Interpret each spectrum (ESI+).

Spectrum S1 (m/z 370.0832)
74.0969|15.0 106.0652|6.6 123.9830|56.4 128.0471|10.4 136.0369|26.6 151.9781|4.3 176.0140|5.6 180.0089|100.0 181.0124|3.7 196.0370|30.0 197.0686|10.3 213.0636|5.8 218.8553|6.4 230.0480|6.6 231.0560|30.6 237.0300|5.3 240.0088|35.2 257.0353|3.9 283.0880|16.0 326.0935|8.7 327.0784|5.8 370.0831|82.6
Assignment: C16H17N3NaO4S+; most likely C16H17N3O4S as [M+Na]+. No structure assigned. Class: Lactams. Confidence 1.00. RT 143 s.
Peak formulas, by exact mass: 370.0831 = C16H17N3NaO4S+ precursor | 327.0784 = C15H16N2NaO3S+ (loss of HNCO) | 326.0935 = C15H17N3NaO2S+ (loss of CO2) | 283.0880 = C14H16N2NaOS+ (loss of C2HNO3) | 240.0088 = C11H7NNaO2S+ | 230.0480 = C9H12NO4S+ | 213.0636 = C10H10N2NaO2+ | 197.0686 = C10H10N2NaO+ | 196.0370 = C10H7NNaO2+ | 151.9781 = C4H3NNaO2S+ | 136.0369 = C5H7NNaO2+ | 128.0471 = C7H7NNa+ | 123.9830 = C3H3NNaOS+ | 106.0652 = C7H8N+ | 74.0969 = C4H12N+

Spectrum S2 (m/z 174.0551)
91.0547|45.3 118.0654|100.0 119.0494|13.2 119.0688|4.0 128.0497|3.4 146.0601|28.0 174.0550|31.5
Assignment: Composition C10H8NO2+; not identified further. Confidence 1.00. RT 141 s.
Peak formulas, by exact mass: 174.0550 = C10H8NO2+ precursor | 146.0601 = C9H8NO+ (loss of CO) | 119.0494 = C8H7O+ (loss of C2HNO) | 118.0654 = C8H8N+ (loss of C2O2) | 91.0547 = C7H7+ (loss of C3HNO2)

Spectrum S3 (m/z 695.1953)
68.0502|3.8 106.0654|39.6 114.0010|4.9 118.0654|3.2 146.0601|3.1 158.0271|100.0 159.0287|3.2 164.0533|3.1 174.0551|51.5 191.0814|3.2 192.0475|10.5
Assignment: Composition C32H35N6O8S2+; not identified further. Class: Lactams. Confidence 0.98. RT 143 s.
Peak formulas, by exact mass: 192.0475 = C10H10NOS+ | 174.0551 = C10H8NO2+ | 158.0271 = C6H8NO2S+ | 114.0010 = C4H4NOS+ | 106.0654 = C7H8N+

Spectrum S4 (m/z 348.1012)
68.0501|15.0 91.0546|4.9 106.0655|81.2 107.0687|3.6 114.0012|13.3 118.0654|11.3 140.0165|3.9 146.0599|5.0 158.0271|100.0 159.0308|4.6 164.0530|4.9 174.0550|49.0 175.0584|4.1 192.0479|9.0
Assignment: C16H18N3O4S+; most likely C16H17N3O4S as [M+H]+. No structure assigned. Class: Lactams. Confidence 1.00. RT 143 s.
Peak formulas, by exact mass: 192.0479 = C10H10NOS+ | 174.0550 = C10H8NO2+ | 164.0530 = C9H10NS+ | 158.0271 = C6H8NO2S+ | 146.0599 = C9H8NO+ | 118.0654 = C8H8N+ | 114.0012 = C4H4NOS+ | 106.0655 = C7H8N+ | 91.0546 = C7H7+ | 68.0501 = C4H6N+

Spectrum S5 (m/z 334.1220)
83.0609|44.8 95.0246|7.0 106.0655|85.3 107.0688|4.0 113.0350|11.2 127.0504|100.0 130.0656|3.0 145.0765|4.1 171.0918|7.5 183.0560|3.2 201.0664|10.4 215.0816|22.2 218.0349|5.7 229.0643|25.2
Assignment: Formula C16H19N3O3S ([M+H]+), rings plus double bonds: 9. No structure assigned. RT 145 s.
Peak formulas, by exact mass: 229.0643 = C9H13N2O3S+ | 215.0816 = C12H11N2O2+ | 201.0664 = C11H9N2O2+ | 171.0918 = C11H11N2+ | 145.0765 = C9H9N2+ | 127.0504 = C5H7N2O2+ | 113.0350 = C4H5N2O2+ | 106.0655 = C7H8N+ | 95.0246 = C4H3N2O+ | 83.0609 = C4H7N2+

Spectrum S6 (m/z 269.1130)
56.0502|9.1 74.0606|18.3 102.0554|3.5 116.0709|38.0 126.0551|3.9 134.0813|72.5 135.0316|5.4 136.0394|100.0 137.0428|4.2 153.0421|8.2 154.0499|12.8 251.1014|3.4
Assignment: C12H17N2O5+; most likely C12H16N2O5 as [M+H]+. No structure assigned. Class: Carboxylic acids and derivatives. Confidence 0.99. RT 134 s.
Possible structures for C12H16N2O5 [M+H]+ (probability): COC(=O)C(NC(=O)c1cccc(N)c1O)C(C)O (in silico) (20%) | other (80%)
Peak formulas, by exact mass: 154.0499 = C7H8NO3+ | 136.0394 = C7H6NO2+ | 134.0813 = C5H12NO3+ | 116.0709 = C5H10NO2+ | 74.0606 = C3H8NO+ | 56.0502 = C3H6N+

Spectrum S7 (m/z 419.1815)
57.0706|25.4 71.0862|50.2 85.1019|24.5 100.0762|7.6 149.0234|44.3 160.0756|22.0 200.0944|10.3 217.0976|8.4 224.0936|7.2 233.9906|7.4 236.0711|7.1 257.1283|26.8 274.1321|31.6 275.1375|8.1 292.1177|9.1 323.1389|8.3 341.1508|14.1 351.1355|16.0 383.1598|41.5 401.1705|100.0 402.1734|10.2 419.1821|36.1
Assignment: Composition C21H27N2O7+; not identified further. Confidence 0.92. RT 141 s.
Peak formulas, by exact mass: 419.1821 = C21H27N2O7+ precursor | 401.1705 = C21H25N2O6+ (loss of H2O) | 383.1598 = C21H23N2O5+ (loss of 2 H2O) | 351.1355 = C20H19N2O4+ (loss of CH8O3) | 341.1508 = C19H21N2O4+ (loss of C2H6O3) | 323.1389 = C19H19N2O3+ (loss of C2H8O4) | 292.1177 = C15H18NO5+ | 274.1321 = C15H18N2O3+• | 257.1283 = C15H17N2O2+ | 217.0976 = C12H13N2O2+ | 200.0944 = C12H12N2O+• | 160.0756 = C10H10NO+ | 149.0234 = C8H5O3+ | 100.0762 = C5H10NO+ | 85.1019 = C6H13+ | 71.0862 = C5H11+ | 57.0706 = C4H9+

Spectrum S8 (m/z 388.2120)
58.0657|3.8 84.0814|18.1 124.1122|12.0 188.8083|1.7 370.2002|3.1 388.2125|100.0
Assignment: Ion formula probably C22H30NO5+. Confidence 0.79. RT 124 s.
Peak formulas, by exact mass: 388.2125 = C22H30NO5+ precursor | 124.1122 = C8H14N+ | 84.0814 = C5H10N+ | 58.0657 = C3H8N+

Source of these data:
Acquired on: Q Exactive HF
Preparation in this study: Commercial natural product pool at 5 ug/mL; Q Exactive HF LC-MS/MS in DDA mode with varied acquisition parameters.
Material: commercial natural products pool
Method: DDA, isolation window setting 2
Dose: 5 ug/mL
Dataset: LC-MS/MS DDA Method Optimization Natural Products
